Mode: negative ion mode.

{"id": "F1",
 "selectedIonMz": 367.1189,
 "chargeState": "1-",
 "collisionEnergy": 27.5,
 "peaks": [[59.014, 23, "C2H3O2-"], [65.003, 99, "C4HO-"], [115.055, 29, "C9H7-"], [119.050, 115, "C8H7O-"], [133.066, 328, "C9H9O-"], [136.988, 43], [175.040, 24, "C10H7O3-"], [186.033, 32], [188.048, 25], [189.055, 29, "C11H9O3-"], [190.064, 31], [203.035, 24, "C11H7O4-"], [205.051, 299, "C11H9O4-"], [206.054, 24], [218.058, 42, "C12H10O4-•"], [233.046, 27, "C12H9O5-"], [256.038, 27], [264.114, 24], [324.101, 38, "C19H16O5-•"], [339.124, 365, "C20H19O5- (loss of CO)"], [340.127, 54], [367.119, 1000, "C21H19O6- precursor"]]}
Interpretation: Likely formula C21H20O6 ([M-H]-, ion C21H19O6-).
Structure candidates for C21H20O6 [M-H]-, most likely first: COc1ccc(C2CC(=O)c3c(O)c(O)c4c(c3O2)C=CC(C)(C)O4)cc1 (in silico) 0.08 | COc1ccc(C2Oc3c(CC=C(C)C)c(O)cc(O)c3C(=O)C2=O)cc1 0.04 | something else 0.88

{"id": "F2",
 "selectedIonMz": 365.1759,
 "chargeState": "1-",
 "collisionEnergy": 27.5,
 "peaks": [[59.014, 164, "C2H3O2-"], [65.003, 17], [93.034, 25], [115.055, 19], [117.034, 40, "C8H5O-"], [119.050, 100, "C8H7O-"], [143.051, 473, "C10H7O-"], [144.053, 27], [147.118, 35, "C11H15-"], [157.065, 39, "C11H9O-"], [173.061, 35, "C11H9O2-"], [177.128, 64, "C12H17O-"], [183.045, 40, "C12H7O2-"], [185.061, 678, "C12H9O2-"], [186.064, 41], [187.041, 27], [209.098, 18], [251.107, 30], [279.176, 164, "C20H23O- (loss of C3H2O3)"], [321.186, 782, "C22H25O2- (loss of CO2)"], [322.189, 110], [365.176, 1000, "C23H25O4- precursor"]]}
Interpretation: Likely formula C23H26O4 ([M-H]-, ion C23H25O4-).

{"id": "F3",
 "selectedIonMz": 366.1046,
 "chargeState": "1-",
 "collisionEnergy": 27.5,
 "peaks": [[59.014, 66, "C2H3O2-"], [61.988, 1000], [72.993, 24], [85.030, 140, "C4H5O2-"], [129.020, 56, "C5H5O4-"], [134.038, 121, "C8H6O2-•"], [175.040, 34], [179.036, 28], [191.020, 21], [193.051, 80, "C10H9O4-"], [307.178, 42]]}
Interpretation: Formula only (level 4): ion C13H20NO11-; adduct uncertain.

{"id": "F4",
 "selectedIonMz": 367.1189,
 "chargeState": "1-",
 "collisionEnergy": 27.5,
 "peaks": [[59.014, 40, "C2H3O2-"], [93.035, 24, "C6H5O-"], [96.960, 25], [108.022, 54, "C6H4O2-•"], [119.050, 21, "C8H7O-"], [123.045, 30, "C7H7O2-"], [133.030, 27, "C8H5O2-"], [173.061, 34, "C11H9O2-"], [175.077, 105, "C11H11O2-"], [217.051, 21, "C12H9O4-"], [233.081, 38, "C13H13O4-"], [253.051, 26, "C15H9O4-"], [297.042, 45, "C16H9O6- (loss of C5H10)"], [309.043, 29], [311.056, 84, "C17H11O6- (loss of C4H8)"], [324.100, 25], [335.094, 34, "C20H15O5- (loss of CH4O)"], [337.072, 123, "C19H13O6- (loss of C2H6)"], [351.088, 264, "C20H15O6- (loss of CH4)"], [352.095, 346, "C20H16O6-•"], [353.099, 41], [367.119, 1000, "C21H19O6- precursor"]]}
Interpretation: Likely formula C21H20O6 ([M-H]-, ion C21H19O6-).
Structure candidates for C21H20O6 [M-H]-, most likely first: Isoanhydroicaritin, COc1cc(O)c2c(=O)c(O)c(-c3ccc(O)cc3)oc2c1CC=C(C)C 0.22 | something else 0.78

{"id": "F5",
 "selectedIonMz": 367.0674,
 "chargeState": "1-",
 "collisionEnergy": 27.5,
 "peaks": [[55.019, 23], [57.035, 118], [59.014, 86], [72.993, 25, "C2HO3-"], [83.014, 20], [85.030, 555], [89.040, 29, "C7H5-"], [111.009, 69], [117.035, 109, "C8H5O-"], [119.050, 36], [129.020, 307, "C5H5O4-"], [134.038, 1000, "C8H6O2-•"], [135.041, 52], [149.061, 75, "C9H9O2-"], [173.009, 58, "C6H5O6-"], [178.027, 43], [191.020, 114, "C6H7O7-"], [193.051, 858, "C10H9O4-"], [194.054, 56], [367.066, 22, "C16H15O10- precursor"]]}
Interpretation: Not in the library, but it fragments like feruloyl malate (COc1cc(C=CC(=O)OC(CC(=O)O)C(=O)O)ccc1O) offset by +58.0055 = +C2H2O2. That gives C16H16O10 ([M-H]-). The scaffold is a hypothesis. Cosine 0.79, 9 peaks.

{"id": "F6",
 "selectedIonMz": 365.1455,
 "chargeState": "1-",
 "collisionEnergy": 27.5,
 "peaks": [[59.014, 78, "C2H3O2-"], [71.014, 27], [85.030, 73, "C4H5O2-"], [87.009, 23], [101.061, 1000, "C5H9O2-"], [102.064, 29], [113.025, 43, "C5H5O3-"], [116.051, 24], [186.056, 43], [263.078, 54, "C10H15O8-"], [365.145, 183, "C15H25O10- precursor"]]}
Interpretation: Ion formula C15H25O10-; adduct and structure open.

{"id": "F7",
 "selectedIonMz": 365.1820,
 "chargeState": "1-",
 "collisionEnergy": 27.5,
 "peaks": [[55.019, 15, "C3H3O-"], [57.034, 12], [59.014, 342, "C2H3O2-"], [71.014, 157, "C3H3O2-"], [71.050, 12], [72.993, 15, "C2HO3-"], [73.029, 21, "C3H5O2-"], [83.014, 26, "C4H3O2-"], [85.030, 63, "C4H5O2-"], [85.066, 12], [89.025, 98, "C3H5O3-"], [95.014, 13], [99.009, 11], [101.025, 102, "C4H5O3-"], [113.025, 55, "C5H5O3-"], [119.035, 31, "C4H7O4-"], [157.123, 11], [167.108, 21, "C10H15O2-"], [185.118, 59, "C10H17O3-"], [203.129, 147, "C10H19O4-"], [347.171, 79, "C16H27O8- (loss of H2O)"], [365.182, 1000, "C16H29O9- precursor"]]}
Interpretation: Likely formula C16H30O9 ([M-H]-, ion C16H29O9-).

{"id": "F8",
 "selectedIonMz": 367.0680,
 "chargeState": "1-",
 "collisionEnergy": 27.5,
 "peaks": [[57.035, 98, "C3H5O-"], [59.014, 82, "C2H3O2-"], [71.014, 74, "C3H3O2-"], [73.030, 25], [83.014, 39], [84.022, 26], [85.030, 1000, "C4H5O2-"], [101.025, 70, "C4H5O3-"], [113.025, 34], [123.045, 67, "C7H7O2-"], [129.020, 29], [132.022, 23], [134.038, 53], [147.030, 353, "C5H7O5-"], [160.017, 122], [161.046, 28], [167.035, 294, "C8H7O4-"], [175.040, 114, "C10H7O3-"], [191.020, 205, "C6H7O7-"], [193.051, 35], [235.119, 173], [329.089, 35]]}
Interpretation: Likely formula C16H16O10 ([M-H]-, ion C16H15O10-).
Structure candidates for C16H16O10 [M-H]-, most likely first: COc1cc(C=CC(=O)OC(C(=O)O)C2OC(=O)C(O)C2O)ccc1O (in silico) 0.05 | COc1cc(C=CC(=O)OC(=O)CC(O)(CC(=O)O)C(=O)O)ccc1O 0.04 | COc1cc(C=CC(=O)OC2C(O)C(=O)OC2C(O)C(=O)O)ccc1O (in silico) 0.03 | something else 0.88

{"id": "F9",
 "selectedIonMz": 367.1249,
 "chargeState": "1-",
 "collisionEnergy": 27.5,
 "peaks": [[57.035, 24], [59.014, 68, "C2H3O2-"], [71.014, 38], [73.029, 37], [85.030, 134, "C4H5O2-"], [89.025, 59, "C3H5O3-"], [99.082, 73, "C6H11O-"], [113.025, 22], [113.061, 68, "C6H9O2-"], [115.077, 1000, "C6H11O2-"], [116.080, 33], [119.035, 20], [129.019, 29], [134.038, 127, "C8H6O2-•"], [143.072, 104, "C7H11O3-"], [159.066, 91, "C7H11O4-"], [179.056, 35], [191.020, 27], [193.051, 89, "C10H9O4-"]]}
Interpretation: Likely formula C14H24O11 ([M-H]-, ion C14H23O11-).
Structure candidates for C14H24O11 [M-H]-, most likely first: CC(C)CC(OC1OC(CO)C(O)C(O)C1O)(C(=O)O)C(O)C(=O)O 0.17 | CC(C)CC(O)(C(=O)OC1OC(CO)C(O)C(O)C1O)C(O)C(=O)O (in silico) 0.05 | CC(C)(C)C(OC1OC(CO)C(O)C(O)C1O)(C(=O)O)C(O)C(=O)O 0.03 | something else 0.75

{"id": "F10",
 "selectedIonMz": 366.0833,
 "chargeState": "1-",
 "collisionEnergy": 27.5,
 "peaks": [[132.046, 56, "C8H6NO-"], [150.056, 27], [159.033, 203, "C9H5NO2-•"], [160.041, 1000, "C9H6NO2-"], [161.044, 65], [204.030, 63, "C10H6NO4-"], [322.093, 142, "C15H16NO7- (loss of CO2)"], [330.120, 36], [366.084, 129, "C16H16NO9- precursor"]]}
Interpretation: Likely formula C16H17NO9 ([M-H]-, ion C16H16NO9-).
Structure candidates for C16H17NO9 [M-H]-, most likely first: Xanthurenate-8-O-glucoside, O=C(O)c1cc(O)c2cccc(OC3OC(CO)C(O)C(O)C3O)c2n1 0.35 | Zeanoside B, O=C(O)c1cc(=O)[nH]c2c(OC3OC(CO)C(O)C(O)C3O)cccc12 0.16 | O=C(O)c1cc(OC2OC(CO)C(O)C(O)C2O)nc2c(O)cccc12 (in silico) 0.03 | something else 0.46

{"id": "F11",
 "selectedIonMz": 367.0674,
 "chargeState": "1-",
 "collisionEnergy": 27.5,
 "peaks": [[57.035, 140, "C3H5O-"], [59.014, 95, "C2H3O2-"], [71.014, 54, "C3H3O2-"], [72.993, 143, "C2HO3-"], [85.030, 1000, "C4H5O2-"], [87.009, 61, "C3H3O3-"], [111.009, 63, "C5H3O3-"], [117.035, 68, "C8H5O-"], [129.020, 356, "C5H5O4-"], [134.038, 682, "C8H6O2-•"], [137.025, 56, "C7H5O3-"], [147.030, 69, "C5H7O5-"], [149.061, 126, "C9H9O2-"], [160.017, 164], [175.040, 347, "C10H7O3-"], [177.092, 54], [191.020, 387, "C6H7O7-"], [193.051, 449, "C10H9O4-"], [201.092, 124, "C13H13O2-"], [219.103, 58], [261.077, 281, "C14H13O5-"], [277.108, 63]]}
Interpretation: Ion formula C16H15O10-; adduct and structure open.

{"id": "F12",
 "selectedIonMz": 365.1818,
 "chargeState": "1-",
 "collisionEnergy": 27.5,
 "peaks": [[55.019, 13, "C3H3O-"], [57.035, 11, "C3H5O-"], [59.014, 159, "C2H3O2-"], [71.014, 118, "C3H3O2-"], [72.993, 12, "C2HO3-"], [73.030, 40, "C3H5O2-"], [83.014, 29, "C4H3O2-"], [85.030, 53, "C4H5O2-"], [87.009, 8, "C3H3O3-"], [89.025, 36, "C3H5O3-"], [95.014, 11, "C5H3O2-"], [99.009, 12, "C4H3O3-"], [101.025, 100, "C4H5O3-"], [113.025, 35, "C5H5O3-"], [119.035, 12, "C4H7O4-"], [155.107, 8, "C9H15O2-"], [157.124, 32, "C9H17O2-"], [167.035, 13, "C8H7O4-"], [185.118, 30, "C10H17O3-"], [203.129, 94, "C10H19O4-"], [347.172, 13, "C16H27O8- (loss of H2O)"], [365.182, 1000, "C16H29O9- precursor"]]}
Interpretation: Likely formula C16H30O9 ([M-H]-, ion C16H29O9-).

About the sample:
Source given for the study: Rhynchosia volubilis
Instrument: Q Exactive
Project: Reference metabolome of Rhynchosia volubilis, several tissues, redundant spectra removed
